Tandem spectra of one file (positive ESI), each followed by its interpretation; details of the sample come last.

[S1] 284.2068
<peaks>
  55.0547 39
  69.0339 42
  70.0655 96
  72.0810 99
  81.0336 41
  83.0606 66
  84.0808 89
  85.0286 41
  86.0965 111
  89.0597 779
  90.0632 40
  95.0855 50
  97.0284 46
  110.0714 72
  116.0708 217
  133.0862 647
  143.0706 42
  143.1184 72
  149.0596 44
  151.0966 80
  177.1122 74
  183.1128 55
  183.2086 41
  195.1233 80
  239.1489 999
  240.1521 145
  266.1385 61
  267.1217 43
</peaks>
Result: Composition C12H30NO6+; not identified further. Class: Organooxygen compounds. RT = 58 s.
Peak assignments: 69.0339 = C4H5O+; 81.0336 = C5H5O+; 85.0286 = C4H5O2+; 89.0597 = C4H9O2+; 95.0855 = C7H11+; 97.0284 = C5H5O2+; 133.0862 = C6H13O3+; 143.0706 = C7H11O3+; 151.0966 = C6H15O4+; 195.1233 = C8H19O5+ loss of C4H11NO; 239.1489 = C10H23O6+ loss of C2H7N

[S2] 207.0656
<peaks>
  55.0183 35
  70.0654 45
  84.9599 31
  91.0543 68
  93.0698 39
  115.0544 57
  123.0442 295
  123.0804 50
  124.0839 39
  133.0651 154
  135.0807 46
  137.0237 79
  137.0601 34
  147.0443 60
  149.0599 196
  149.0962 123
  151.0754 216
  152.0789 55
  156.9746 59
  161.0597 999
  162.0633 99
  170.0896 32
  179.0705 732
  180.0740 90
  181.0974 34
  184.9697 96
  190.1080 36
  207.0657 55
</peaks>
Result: Composition C11H11O4+; not identified further. RT = 100 s.
Peak assignments: 91.0543 = C7H7+; 115.0544 = C9H7+ loss of C2H4O4; 123.0442 = C7H7O2+ loss of C4H4O2; 123.0804 = C8H11O+ loss of C3O3; 133.0651 = C9H9O+ loss of C2H2O3; 135.0807 = C9H11O+ loss of C2O3; 137.0237 = C7H5O3+ loss of C4H6O; 147.0443 = C9H7O2+ loss of C2H4O2; 149.0599 = C9H9O2+ loss of C2H2O2; 151.0754 = C9H11O2+ loss of C2O2; 161.0597 = C10H9O2+ loss of CH2O2; 179.0705 = C10H11O3+ loss of CO; 207.0657 = C11H11O4+ precursor

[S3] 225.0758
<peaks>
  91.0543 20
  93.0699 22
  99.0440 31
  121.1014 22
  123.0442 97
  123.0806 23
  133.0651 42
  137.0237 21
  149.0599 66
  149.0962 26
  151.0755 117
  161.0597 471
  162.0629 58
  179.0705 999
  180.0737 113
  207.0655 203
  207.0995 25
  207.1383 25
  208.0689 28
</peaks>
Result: Ion C11H13O5+, likely [M+H]+ of C11H12O5; structure open. RT = 100 s.
Peak assignments: 123.0442 = C7H7O2+; 133.0651 = C9H9O+ loss of C2H4O4; 149.0599 = C9H9O2+ loss of C2H4O3; 151.0755 = C9H11O2+ loss of C2H2O3; 161.0597 = C10H9O2+ loss of CH2O2 + H2O; 179.0705 = C10H11O3+ loss of CH2O2; 207.0655 = C11H11O4+ loss of H2O

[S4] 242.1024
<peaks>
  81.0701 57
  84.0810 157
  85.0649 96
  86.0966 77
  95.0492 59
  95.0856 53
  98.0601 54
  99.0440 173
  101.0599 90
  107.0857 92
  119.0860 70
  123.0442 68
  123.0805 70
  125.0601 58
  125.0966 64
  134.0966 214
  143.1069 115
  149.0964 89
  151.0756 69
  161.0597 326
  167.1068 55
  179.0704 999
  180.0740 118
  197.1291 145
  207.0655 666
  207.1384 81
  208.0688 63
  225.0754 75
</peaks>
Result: Composition C11H16NO5+; not identified further. RT = 102 s.
Peak assignments: 81.0701 = C6H9+; 85.0649 = C5H9O+; 95.0492 = C6H7O+; 95.0856 = C7H11+; 99.0440 = C5H7O2+; 101.0599 = C5H9O2+; 107.0857 = C8H11+; 119.0860 = C9H11+; 123.0442 = C7H7O2+; 123.0805 = C8H11O+; 125.0601 = C7H9O2+; 125.0966 = C8H13O+; 143.1069 = C8H15O2+ loss of C3HNO3; 149.0964 = C10H13O+ loss of CH3NO4; 151.0756 = C9H11O2+ loss of C2H5NO3; 161.0597 = C10H9O2+ loss of CH7NO3; 167.1068 = C10H15O2+ loss of CHNO3; 179.0704 = C10H11O3+ loss of CH5NO2; 207.0655 = C11H11O4+ loss of H2O + NH3; 225.0754 = C11H13O5+ loss of NH3

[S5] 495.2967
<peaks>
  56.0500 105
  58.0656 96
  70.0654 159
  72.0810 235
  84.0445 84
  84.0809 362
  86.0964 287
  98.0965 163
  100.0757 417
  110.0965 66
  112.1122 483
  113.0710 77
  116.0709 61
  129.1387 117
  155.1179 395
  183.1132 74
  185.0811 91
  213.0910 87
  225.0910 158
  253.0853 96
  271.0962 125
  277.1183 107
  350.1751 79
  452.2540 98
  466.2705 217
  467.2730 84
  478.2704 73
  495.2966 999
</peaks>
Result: Ion C28H39N4O4+, likely [M+H]+ of C28H38N4O4; structure open. RT = 142 s.
Peak assignments: 56.0500 = C3H6N+; 58.0656 = C3H8N+; 70.0654 = C4H8N+; 72.0810 = C4H10N+; 84.0445 = C4H6NO+; 84.0809 = C5H10N+; 86.0964 = C5H12N+; 98.0965 = C6H12N+; 100.0757 = C5H10NO+; 110.0965 = C7H12N+; 112.1122 = C7H14N+; 113.0710 = C5H9N2O+; 116.0709 = C5H10NO2+; 129.1387 = C7H17N2+; 155.1179 = C8H15N2O+; 183.1132 = C9H15N2O2+; 185.0811 = C9H13O4+; 213.0910 = C14H13O2+; 225.0910 = C15H13O2+; 253.0853 = C16H13O3+; 271.0962 = C16H15O4+; 277.1183 = C14H17N2O4+; 350.1751 = C22H24NO3+; 452.2540 = C26H34N3O4+ loss of C2H5N; 466.2705 = C27H36N3O4+ loss of CH3N; 478.2704 = C28H36N3O4+ loss of NH3; 495.2966 = C28H39N4O4+ precursor
Possible structures for C28H38N4O4 [M+H]+ (probability): 0.13 O=C1CC2NCCCNCCCCN(CCCN1)C(=O)CCc1ccc(O)c(c1)Oc1ccc2cc1 (in silico); 0.03 O=C1CC(c2ccc(O)cc2)NCCCNCCCCN(C(=O)C=Cc2ccc(O)cc2)CCCN1; 0.84 none of these

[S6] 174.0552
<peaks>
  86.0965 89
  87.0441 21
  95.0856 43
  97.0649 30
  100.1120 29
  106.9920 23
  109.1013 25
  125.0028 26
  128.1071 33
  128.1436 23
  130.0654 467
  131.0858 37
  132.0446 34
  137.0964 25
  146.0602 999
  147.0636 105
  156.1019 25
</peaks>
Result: Ion C10H8NO2+, likely [M+H]+ of C10H7NO2; structure open. RT = 148 s.
Peak assignments: 130.0654 = C9H8N+ loss of CO2; 146.0602 = C9H8NO+ loss of CO
Possible structures for C10H7NO2 [M+H]+ (probability): 0.40 2-quinolinecarboxylic acid, O=C(O)c1ccc2ccccc2n1; 0.60 none of these

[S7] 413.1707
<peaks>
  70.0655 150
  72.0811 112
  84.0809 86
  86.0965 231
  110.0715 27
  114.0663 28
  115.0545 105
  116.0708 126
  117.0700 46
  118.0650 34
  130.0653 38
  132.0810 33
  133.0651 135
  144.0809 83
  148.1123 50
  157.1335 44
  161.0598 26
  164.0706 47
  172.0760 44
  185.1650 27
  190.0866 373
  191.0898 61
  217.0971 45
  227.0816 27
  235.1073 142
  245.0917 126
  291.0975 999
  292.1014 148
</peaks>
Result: Ion C22H25N2O6+, likely [M+H]+ of C22H24N2O6; structure open. Class: Carboxylic acids and derivatives. RT = 163 s.
Peak assignments: 70.0655 = C4H8N+; 72.0811 = C4H10N+; 84.0809 = C5H10N+; 86.0965 = C5H12N+; 115.0545 = C9H7+; 116.0708 = C5H10NO2+; 117.0700 = C9H9+; 133.0651 = C9H9O+; 144.0809 = C10H10N+; 148.1123 = C10H14N+; 157.1335 = C8H17N2O+; 164.0706 = C9H10NO2+; 172.0760 = C11H10NO+; 190.0866 = C11H12NO2+; 217.0971 = C12H13N2O2+; 235.1073 = C12H15N2O3+; 245.0917 = C13H13N2O3+; 291.0975 = C14H15N2O5+
Possible structures for C22H24N2O6 [M+H]+ (probability): 0.19 O=C(O)CN1C(=O)C(NC(CC(O)c2ccccc2)C(=O)O)CCc2ccccc21 (in silico); 0.81 none of these

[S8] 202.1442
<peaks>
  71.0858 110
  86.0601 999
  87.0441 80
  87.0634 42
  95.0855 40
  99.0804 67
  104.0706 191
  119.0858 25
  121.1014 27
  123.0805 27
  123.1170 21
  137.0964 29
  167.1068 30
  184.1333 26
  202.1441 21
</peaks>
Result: Tentative: GABA-C6:0 (C10H19NO3, [M+H]+), CCCCCC(=O)NCCCC(=O)O, or a close isomer. RT = 176 s.
Peak assignments: 86.0601 = C4H8NO+; 87.0441 = C4H7O2+; 99.0804 = C6H11O+; 104.0706 = C4H10NO2+ loss of C6H10O; 202.1441 = C10H20NO3+ precursor

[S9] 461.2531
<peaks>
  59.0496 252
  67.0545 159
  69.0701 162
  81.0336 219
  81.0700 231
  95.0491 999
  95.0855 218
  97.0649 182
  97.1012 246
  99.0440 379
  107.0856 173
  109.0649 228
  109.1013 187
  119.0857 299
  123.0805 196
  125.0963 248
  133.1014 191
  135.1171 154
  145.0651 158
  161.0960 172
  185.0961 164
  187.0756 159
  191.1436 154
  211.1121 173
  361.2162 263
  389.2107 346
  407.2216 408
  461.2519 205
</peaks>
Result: Ion C26H37O7+, likely [M+H]+ of C26H36O7; structure open. RT = 236 s.
Peak assignments: 59.0496 = C3H7O+; 67.0545 = C5H7+; 69.0701 = C5H9+; 81.0336 = C5H5O+; 81.0700 = C6H9+; 95.0491 = C6H7O+; 95.0855 = C7H11+; 97.0649 = C6H9O+; 97.1012 = C7H13+; 99.0440 = C5H7O2+; 107.0856 = C8H11+; 109.0649 = C7H9O+; 109.1013 = C8H13+; 119.0857 = C9H11+; 123.0805 = C8H11O+; 125.0963 = C8H13O+; 133.1014 = C10H13+; 135.1171 = C10H15+; 145.0651 = C10H9O+; 161.0960 = C11H13O+; 185.0961 = C13H13O+; 187.0756 = C12H11O2+; 191.1436 = C13H19O+; 211.1121 = C15H15O+; 361.2162 = C25H29O2+; 389.2107 = C26H29O3+ loss of H8O4; 407.2216 = C26H31O4+ loss of 3 H2O; 461.2519 = C26H37O7+ precursor

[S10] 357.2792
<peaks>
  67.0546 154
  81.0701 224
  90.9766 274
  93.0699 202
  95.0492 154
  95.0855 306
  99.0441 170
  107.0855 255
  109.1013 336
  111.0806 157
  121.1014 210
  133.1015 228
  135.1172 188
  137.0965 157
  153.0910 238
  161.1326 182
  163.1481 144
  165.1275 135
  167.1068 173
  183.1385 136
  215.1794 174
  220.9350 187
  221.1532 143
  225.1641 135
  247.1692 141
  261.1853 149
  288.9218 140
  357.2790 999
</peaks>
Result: Composition C24H37O2+; not identified further. Class: Steroids and steroid derivatives. RT = 247 s.
Peak assignments: 67.0546 = C5H7+; 81.0701 = C6H9+; 93.0699 = C7H9+; 95.0492 = C6H7O+; 95.0855 = C7H11+; 99.0441 = C5H7O2+; 107.0855 = C8H11+; 109.1013 = C8H13+; 111.0806 = C7H11O+; 121.1014 = C9H13+; 133.1015 = C10H13+; 135.1172 = C10H15+; 137.0965 = C9H13O+; 153.0910 = C9H13O2+; 161.1326 = C12H17+; 163.1481 = C12H19+; 165.1275 = C11H17O+; 167.1068 = C10H15O2+; 183.1385 = C11H19O2+; 215.1794 = C16H23+; 221.1532 = C14H21O2+; 225.1641 = C17H21+; 247.1692 = C16H23O2+; 261.1853 = C17H25O2+ loss of C7H12; 357.2790 = C24H37O2+ precursor

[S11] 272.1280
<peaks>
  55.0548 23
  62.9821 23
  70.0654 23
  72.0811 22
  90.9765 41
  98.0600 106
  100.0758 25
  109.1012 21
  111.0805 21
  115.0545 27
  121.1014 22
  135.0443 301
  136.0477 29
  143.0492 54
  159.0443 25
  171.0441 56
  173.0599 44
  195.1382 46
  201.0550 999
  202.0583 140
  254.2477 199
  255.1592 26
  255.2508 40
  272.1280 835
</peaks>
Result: [M+H]+ of C16H17NO3. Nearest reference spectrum Piperyline, O=C(C=CC=Cc1ccc2c(c1)OCO2)N1CCCC1; the fit is partial, so an isomer is as likely. Class: Organoheterocyclic compounds / Benzodioxoles. RT = 258 s.
Peak assignments: 98.0600 = C5H8NO+; 115.0545 = C9H7+; 135.0443 = C8H7O2+; 143.0492 = C10H7O+; 159.0443 = C10H7O2+; 171.0441 = C11H7O2+; 173.0599 = C11H9O2+ loss of C5H9NO; 201.0550 = C12H9O3+ loss of C4H9N; 272.1280 = C16H18NO3+ precursor

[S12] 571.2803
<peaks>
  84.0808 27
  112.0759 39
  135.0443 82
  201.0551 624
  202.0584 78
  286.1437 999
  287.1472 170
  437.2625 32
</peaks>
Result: Composition C34H39N2O6+; not identified further. Class: Benzodioxoles. RT = 278 s.
Peak assignments: 135.0443 = C8H7O2+; 201.0551 = C12H9O3+; 286.1437 = C17H20NO3+

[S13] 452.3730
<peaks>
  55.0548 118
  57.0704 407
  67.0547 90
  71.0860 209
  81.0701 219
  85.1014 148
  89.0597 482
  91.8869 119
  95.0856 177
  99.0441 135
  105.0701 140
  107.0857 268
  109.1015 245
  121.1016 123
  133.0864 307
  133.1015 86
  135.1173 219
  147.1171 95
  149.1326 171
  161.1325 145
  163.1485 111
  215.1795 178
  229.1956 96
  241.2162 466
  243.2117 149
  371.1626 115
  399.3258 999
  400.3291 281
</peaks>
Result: Ion C27H50NO4+, likely [M+NH4]+ of C27H46O4; structure open. Class: Steroids and steroid derivatives. RT = 351 s.
Peak assignments: 55.0548 = C4H7+; 57.0704 = C4H9+; 67.0547 = C5H7+; 71.0860 = C5H11+; 81.0701 = C6H9+; 85.1014 = C6H13+; 95.0856 = C7H11+; 99.0441 = C5H7O2+; 105.0701 = C8H9+; 107.0857 = C8H11+; 109.1015 = C8H13+; 121.1016 = C9H13+; 133.1015 = C10H13+; 135.1173 = C10H15+; 147.1171 = C11H15+; 149.1326 = C11H17+; 161.1325 = C12H17+; 163.1485 = C12H19+; 215.1795 = C16H23+; 229.1956 = C17H25+; 241.2162 = C15H29O2+; 243.2117 = C18H27+; 399.3258 = C27H43O2+ loss of 2 H2O + NH3
